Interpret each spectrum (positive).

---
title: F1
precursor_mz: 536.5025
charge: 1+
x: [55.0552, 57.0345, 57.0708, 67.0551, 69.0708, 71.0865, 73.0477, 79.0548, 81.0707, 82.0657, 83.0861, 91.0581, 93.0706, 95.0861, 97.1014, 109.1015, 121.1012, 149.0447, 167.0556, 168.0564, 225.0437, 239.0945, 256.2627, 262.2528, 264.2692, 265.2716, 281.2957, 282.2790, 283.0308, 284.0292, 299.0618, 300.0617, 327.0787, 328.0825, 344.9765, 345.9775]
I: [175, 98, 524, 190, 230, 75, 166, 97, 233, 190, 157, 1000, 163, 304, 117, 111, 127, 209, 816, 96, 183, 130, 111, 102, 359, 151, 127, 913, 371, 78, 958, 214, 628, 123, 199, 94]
assignment: [null, null, null, "C5H7+", "C5H9+", null, null, "C6H7+", "C6H9+", "C5H8N+", "C6H11+", null, "C7H9+", "C7H11+", "C7H13+", "C8H13+", "C9H13+", null, null, null, null, null, "C16H34NO+", "C18H32N+", "C18H34N+", null, null, "C18H36NO+", null, null, null, null, null, null, null, null]
Interpretation: Fragments are those of a ceramide. Mass fits Cer 18:1;O2/16:1, C34H65NO3, as [M+H]+. RT = 427 s CE 45.

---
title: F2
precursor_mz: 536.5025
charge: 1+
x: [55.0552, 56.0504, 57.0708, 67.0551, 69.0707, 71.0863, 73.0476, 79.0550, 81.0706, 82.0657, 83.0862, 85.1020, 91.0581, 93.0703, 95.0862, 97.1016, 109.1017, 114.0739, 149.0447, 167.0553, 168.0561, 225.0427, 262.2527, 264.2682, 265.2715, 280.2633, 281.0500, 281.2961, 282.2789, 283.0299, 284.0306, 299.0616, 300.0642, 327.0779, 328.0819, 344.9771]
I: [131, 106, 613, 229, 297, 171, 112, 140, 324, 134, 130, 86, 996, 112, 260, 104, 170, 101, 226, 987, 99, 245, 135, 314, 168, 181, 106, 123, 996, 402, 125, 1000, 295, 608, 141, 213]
assignment: [null, "C3H6N+", "C4H9+", "C5H7+", "C5H9+", "C5H11+", null, "C6H7+", "C6H9+", "C5H8N+", "C6H11+", "C6H13+", null, "C7H9+", "C7H11+", "C7H13+", "C8H13+", null, null, null, null, null, "C18H32N+", "C18H34N+", null, "C18H34NO+", null, null, "C18H36NO+", null, null, null, null, null, null, null]
Interpretation: [M+H]+ of Cer 34:2;O2, C34H65NO3 (rule-based lipid annotation). RT = 429 s CE 45.

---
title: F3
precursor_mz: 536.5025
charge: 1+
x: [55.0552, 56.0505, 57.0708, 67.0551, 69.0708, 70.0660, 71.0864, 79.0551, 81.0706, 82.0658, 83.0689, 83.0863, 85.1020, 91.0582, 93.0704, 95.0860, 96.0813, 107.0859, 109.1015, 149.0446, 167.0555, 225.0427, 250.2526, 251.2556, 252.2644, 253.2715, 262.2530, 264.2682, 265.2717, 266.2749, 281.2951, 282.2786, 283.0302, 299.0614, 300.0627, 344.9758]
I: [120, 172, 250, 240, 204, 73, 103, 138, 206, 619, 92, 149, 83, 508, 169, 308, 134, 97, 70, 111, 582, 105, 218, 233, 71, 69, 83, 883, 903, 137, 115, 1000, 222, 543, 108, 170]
assignment: [null, null, null, "C5H7+", "C5H9+", "C4H8N+", "C5H11+", "C6H7+", "C6H9+", "C5H8N+", null, "C6H11+", "C6H13+", null, "C7H9+", "C7H11+", "C6H10N+", "C8H11+", "C8H13+", null, null, null, "C17H32N+", null, null, null, "C18H32N+", "C18H34N+", null, null, null, "C18H36NO+", null, null, null, null]
Interpretation: Head-group and chain ions give ceramide: Cer 18:1;O2/16:1, C34H65NO3, [M+H]+. RT = 499 s CE 45.

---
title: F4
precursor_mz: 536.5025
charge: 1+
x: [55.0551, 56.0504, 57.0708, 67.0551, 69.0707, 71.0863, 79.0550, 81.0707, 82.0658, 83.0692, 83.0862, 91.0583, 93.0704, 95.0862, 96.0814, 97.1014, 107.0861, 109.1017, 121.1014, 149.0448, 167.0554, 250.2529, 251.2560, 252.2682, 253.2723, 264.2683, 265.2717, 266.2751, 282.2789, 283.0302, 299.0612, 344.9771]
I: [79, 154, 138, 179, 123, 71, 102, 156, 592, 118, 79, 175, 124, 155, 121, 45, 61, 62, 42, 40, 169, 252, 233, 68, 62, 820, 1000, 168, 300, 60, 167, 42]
assignment: ["C4H7+", "C3H6N+", null, "C5H7+", "C5H9+", "C5H11+", "C6H7+", "C6H9+", "C5H8N+", null, "C6H11+", null, "C7H9+", "C7H11+", "C6H10N+", "C7H13+", "C8H11+", "C8H13+", "C9H13+", null, null, "C17H32N+", null, "C17H34N+", null, "C18H34N+", null, null, "C18H36NO+", null, null, null]
Interpretation: Fragments are those of a ceramide. Mass fits Cer 34:2;O2, C34H65NO3, as [M+H]+. RT = 501 s CE 45.

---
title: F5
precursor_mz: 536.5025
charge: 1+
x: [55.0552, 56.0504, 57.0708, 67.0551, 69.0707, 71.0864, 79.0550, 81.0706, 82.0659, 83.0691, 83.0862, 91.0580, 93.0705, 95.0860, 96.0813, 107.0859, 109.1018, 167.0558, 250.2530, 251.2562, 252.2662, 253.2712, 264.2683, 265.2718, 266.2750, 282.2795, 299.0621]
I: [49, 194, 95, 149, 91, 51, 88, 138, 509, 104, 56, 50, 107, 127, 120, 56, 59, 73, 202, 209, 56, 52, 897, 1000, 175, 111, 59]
assignment: [null, null, "C4H9+", "C5H7+", "C5H9+", "C5H11+", "C6H7+", "C6H9+", "C5H8N+", null, "C6H11+", null, "C7H9+", "C7H11+", "C6H10N+", "C8H11+", "C8H13+", null, "C17H32N+", null, null, null, "C18H34N+", null, null, "C18H36NO+", null]
Interpretation: Head-group and chain ions give ceramide: Cer 18:1;O2/16:1, C34H65NO3, [M+H]+. RT = 503 s CE 45.

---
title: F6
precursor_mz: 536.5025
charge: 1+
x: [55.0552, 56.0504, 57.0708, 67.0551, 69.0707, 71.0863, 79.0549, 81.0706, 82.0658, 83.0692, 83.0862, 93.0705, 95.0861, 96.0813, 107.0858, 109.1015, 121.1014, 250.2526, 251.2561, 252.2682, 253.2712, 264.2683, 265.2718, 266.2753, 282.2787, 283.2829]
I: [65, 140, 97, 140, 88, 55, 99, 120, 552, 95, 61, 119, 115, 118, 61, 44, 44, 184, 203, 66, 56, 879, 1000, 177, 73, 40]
assignment: ["C4H7+", "C3H6N+", "C4H9+", "C5H7+", "C5H9+", "C5H11+", "C6H7+", "C6H9+", "C5H8N+", null, "C6H11+", "C7H9+", "C7H11+", "C6H10N+", "C8H11+", "C8H13+", "C9H13+", "C17H32N+", null, "C17H34N+", null, "C18H34N+", null, null, "C18H36NO+", null]
Interpretation: Level 3: Cer 18:1;O2/16:1 | C34H65NO3 | [M+H]+. RT = 505 s CE 45.

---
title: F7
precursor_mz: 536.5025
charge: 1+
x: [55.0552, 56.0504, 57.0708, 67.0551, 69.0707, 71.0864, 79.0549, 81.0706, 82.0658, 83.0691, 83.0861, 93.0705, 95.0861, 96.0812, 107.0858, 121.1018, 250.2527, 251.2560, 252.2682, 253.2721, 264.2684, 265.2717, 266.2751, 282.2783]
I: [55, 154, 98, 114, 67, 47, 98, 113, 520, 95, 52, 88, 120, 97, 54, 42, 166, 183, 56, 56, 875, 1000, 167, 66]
assignment: ["C4H7+", "C3H6N+", "C4H9+", "C5H7+", "C5H9+", "C5H11+", "C6H7+", "C6H9+", "C5H8N+", null, "C6H11+", "C7H9+", "C7H11+", "C6H10N+", "C8H11+", "C9H13+", "C17H32N+", null, "C17H34N+", null, "C18H34N+", null, null, "C18H36NO+"]
Interpretation: [M+H]+ of Cer 18:1;O2/16:1, C34H65NO3 (rule-based lipid annotation). RT = 507 s CE 45.

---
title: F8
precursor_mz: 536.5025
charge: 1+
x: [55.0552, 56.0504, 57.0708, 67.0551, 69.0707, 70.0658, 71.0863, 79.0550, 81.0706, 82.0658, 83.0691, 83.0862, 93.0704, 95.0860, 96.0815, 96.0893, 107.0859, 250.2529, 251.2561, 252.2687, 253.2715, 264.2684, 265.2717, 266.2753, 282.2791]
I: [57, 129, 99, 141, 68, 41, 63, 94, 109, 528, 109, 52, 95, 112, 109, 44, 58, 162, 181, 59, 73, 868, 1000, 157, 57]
assignment: [null, "C3H6N+", null, "C5H7+", "C5H9+", "C4H8N+", "C5H11+", "C6H7+", "C6H9+", "C5H8N+", null, "C6H11+", "C7H9+", "C7H11+", "C6H10N+", null, "C8H11+", "C17H32N+", null, "C17H34N+", null, "C18H34N+", null, null, "C18H36NO+"]
Interpretation: Fragments are those of a ceramide. Mass fits Cer 18:1;O2/16:1, C34H65NO3, as [M+H]+. RT = 509 s CE 45.

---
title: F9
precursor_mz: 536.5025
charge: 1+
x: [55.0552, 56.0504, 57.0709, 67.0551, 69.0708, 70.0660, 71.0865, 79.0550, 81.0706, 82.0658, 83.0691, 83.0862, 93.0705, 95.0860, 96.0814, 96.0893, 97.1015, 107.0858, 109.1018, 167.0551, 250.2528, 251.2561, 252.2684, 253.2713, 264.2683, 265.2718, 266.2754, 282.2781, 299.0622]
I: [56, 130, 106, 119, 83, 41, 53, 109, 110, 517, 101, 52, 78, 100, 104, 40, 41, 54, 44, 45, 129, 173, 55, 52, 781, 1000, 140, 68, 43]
assignment: [null, "C3H6N+", null, "C5H7+", "C5H9+", "C4H8N+", null, "C6H7+", "C6H9+", "C5H8N+", null, "C6H11+", "C7H9+", "C7H11+", "C6H10N+", null, "C7H13+", "C8H11+", "C8H13+", null, "C17H32N+", null, "C17H34N+", null, "C18H34N+", null, null, "C18H36NO+", null]
Interpretation: Lipid: Cer 18:1;O2/16:1 (C34H65NO3, [M+H]+). RT = 511 s CE 45.

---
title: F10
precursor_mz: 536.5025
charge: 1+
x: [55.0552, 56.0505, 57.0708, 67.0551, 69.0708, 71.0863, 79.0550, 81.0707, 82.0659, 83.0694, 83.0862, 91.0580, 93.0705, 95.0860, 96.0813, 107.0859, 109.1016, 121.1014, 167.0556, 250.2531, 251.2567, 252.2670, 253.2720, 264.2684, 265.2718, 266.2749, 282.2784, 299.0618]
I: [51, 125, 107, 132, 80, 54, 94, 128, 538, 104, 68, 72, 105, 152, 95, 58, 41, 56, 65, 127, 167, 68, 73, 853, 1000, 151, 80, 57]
assignment: [null, null, null, "C5H7+", "C5H9+", "C5H11+", "C6H7+", "C6H9+", "C5H8N+", null, "C6H11+", null, "C7H9+", "C7H11+", "C6H10N+", "C8H11+", "C8H13+", "C9H13+", null, "C17H32N+", null, null, null, "C18H34N+", null, null, "C18H36NO+", null]
Interpretation: [M+H]+ of Cer 18:1;O2/16:1, C34H65NO3 (rule-based lipid annotation). RT = 513 s CE 45.

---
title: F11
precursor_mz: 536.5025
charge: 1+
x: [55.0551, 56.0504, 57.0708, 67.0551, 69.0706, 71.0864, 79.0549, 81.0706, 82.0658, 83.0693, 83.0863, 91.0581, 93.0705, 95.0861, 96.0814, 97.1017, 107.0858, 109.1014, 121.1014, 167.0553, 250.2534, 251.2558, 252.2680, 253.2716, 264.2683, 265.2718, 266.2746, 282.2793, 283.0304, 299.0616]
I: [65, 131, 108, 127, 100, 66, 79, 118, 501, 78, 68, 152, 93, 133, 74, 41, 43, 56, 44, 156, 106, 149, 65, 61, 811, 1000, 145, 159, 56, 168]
assignment: ["C4H7+", null, "C4H9+", "C5H7+", "C5H9+", "C5H11+", "C6H7+", "C6H9+", "C5H8N+", null, "C6H11+", null, "C7H9+", "C7H11+", "C6H10N+", "C7H13+", "C8H11+", "C8H13+", "C9H13+", null, "C17H32N+", null, "C17H34N+", null, "C18H34N+", null, null, "C18H36NO+", null, null]
Interpretation: Fragments are those of a ceramide. Mass fits Cer 18:1;O2/16:1, C34H65NO3, as [M+H]+. RT = 515 s CE 45.

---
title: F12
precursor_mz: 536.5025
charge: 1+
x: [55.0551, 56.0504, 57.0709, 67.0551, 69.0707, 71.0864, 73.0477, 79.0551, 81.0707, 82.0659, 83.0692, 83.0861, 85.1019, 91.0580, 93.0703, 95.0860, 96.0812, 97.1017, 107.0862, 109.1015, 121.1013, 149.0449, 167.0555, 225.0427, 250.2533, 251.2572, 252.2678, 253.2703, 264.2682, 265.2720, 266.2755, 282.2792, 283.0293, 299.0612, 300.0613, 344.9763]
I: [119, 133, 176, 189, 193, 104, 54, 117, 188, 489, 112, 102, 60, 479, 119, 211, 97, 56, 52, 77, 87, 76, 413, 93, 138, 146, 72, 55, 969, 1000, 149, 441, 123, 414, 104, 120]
assignment: ["C4H7+", null, null, "C5H7+", "C5H9+", "C5H11+", null, "C6H7+", "C6H9+", "C5H8N+", null, "C6H11+", "C6H13+", null, "C7H9+", "C7H11+", "C6H10N+", "C7H13+", "C8H11+", "C8H13+", "C9H13+", null, null, null, "C17H32N+", null, "C17H34N+", null, "C18H34N+", null, null, "C18H36NO+", null, null, null, null]
Interpretation: Level 3: Cer 18:1;O2/16:1 | C34H65NO3 | [M+H]+. RT = 517 s CE 45.

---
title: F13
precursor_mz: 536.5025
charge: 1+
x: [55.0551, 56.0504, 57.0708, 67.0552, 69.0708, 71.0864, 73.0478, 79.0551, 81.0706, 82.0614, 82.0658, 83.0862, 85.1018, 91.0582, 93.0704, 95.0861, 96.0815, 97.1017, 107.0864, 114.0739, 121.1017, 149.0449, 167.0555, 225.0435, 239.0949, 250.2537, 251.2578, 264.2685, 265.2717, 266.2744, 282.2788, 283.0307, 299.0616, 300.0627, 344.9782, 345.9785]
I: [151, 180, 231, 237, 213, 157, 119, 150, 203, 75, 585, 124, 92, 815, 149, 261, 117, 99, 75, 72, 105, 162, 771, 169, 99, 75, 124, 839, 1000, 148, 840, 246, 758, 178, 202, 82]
assignment: ["C4H7+", "C3H6N+", null, null, "C5H9+", "C5H11+", null, "C6H7+", "C6H9+", null, "C5H8N+", "C6H11+", "C6H13+", null, "C7H9+", "C7H11+", "C6H10N+", "C7H13+", "C8H11+", null, "C9H13+", null, null, null, null, "C17H32N+", null, "C18H34N+", null, null, "C18H36NO+", null, null, null, null, null]
Interpretation: Level 3: Cer 18:1;O2/16:1 | C34H65NO3 | [M+H]+. RT = 519 s CE 45.

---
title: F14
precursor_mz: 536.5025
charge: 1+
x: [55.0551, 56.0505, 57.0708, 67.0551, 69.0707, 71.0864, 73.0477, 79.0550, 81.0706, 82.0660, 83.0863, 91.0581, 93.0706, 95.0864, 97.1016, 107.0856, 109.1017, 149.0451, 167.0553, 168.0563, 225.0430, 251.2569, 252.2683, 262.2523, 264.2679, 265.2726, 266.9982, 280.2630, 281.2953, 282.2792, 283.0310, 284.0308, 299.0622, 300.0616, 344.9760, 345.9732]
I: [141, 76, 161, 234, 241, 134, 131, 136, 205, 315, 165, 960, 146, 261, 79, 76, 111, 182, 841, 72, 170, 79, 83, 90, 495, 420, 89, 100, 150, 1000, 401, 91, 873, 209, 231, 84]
assignment: ["C4H7+", null, null, "C5H7+", "C5H9+", "C5H11+", null, "C6H7+", "C6H9+", "C5H8N+", "C6H11+", null, "C7H9+", "C7H11+", "C7H13+", "C8H11+", "C8H13+", null, null, null, null, null, "C17H34N+", "C18H32N+", "C18H34N+", null, null, "C18H34NO+", null, "C18H36NO+", null, null, null, null, null, null]
Interpretation: Cer 18:1;O2/16:1, C34H65NO3, [M+H]+; ceramide by its class-specific fragments. RT = 521 s CE 45.

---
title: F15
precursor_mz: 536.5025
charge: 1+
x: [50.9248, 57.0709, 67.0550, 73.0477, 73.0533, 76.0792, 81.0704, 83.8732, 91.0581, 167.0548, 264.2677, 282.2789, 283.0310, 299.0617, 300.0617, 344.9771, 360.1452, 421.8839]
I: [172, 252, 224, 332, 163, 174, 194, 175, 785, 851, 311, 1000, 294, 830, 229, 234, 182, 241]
assignment: [null, null, "C5H7+", null, null, null, "C6H9+", null, null, null, "C18H34N+", "C18H36NO+", null, null, null, null, null, null]
Interpretation: [M+H]+ of Cer 18:1;O2/16:1, C34H65NO3 (rule-based lipid annotation). Double-bond positions are not determined. RT = 523 s CE 45.

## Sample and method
Organism: Homo sapiens
Mass spectrometer: Thermo LTQ XL
Preparation in this study: Tissue homogenized in 80% methanol, then dichloromethane/methanol (3:1) for lipids; dried extract. UPLC on C18 (50 x 2.1 mm, 1.7 um) with HRMS on Thermo LTQ XL, positive and negative modes.
Sample metadata: material: lung tissue; chromatography: Reversed phase; ACQUITY UPLC BEH C18 (50 x 2.1mm,1.7um)
Project: Tissue Lipidomic Profiling for Detection of Non-Small Cell Lung Cancer
Repository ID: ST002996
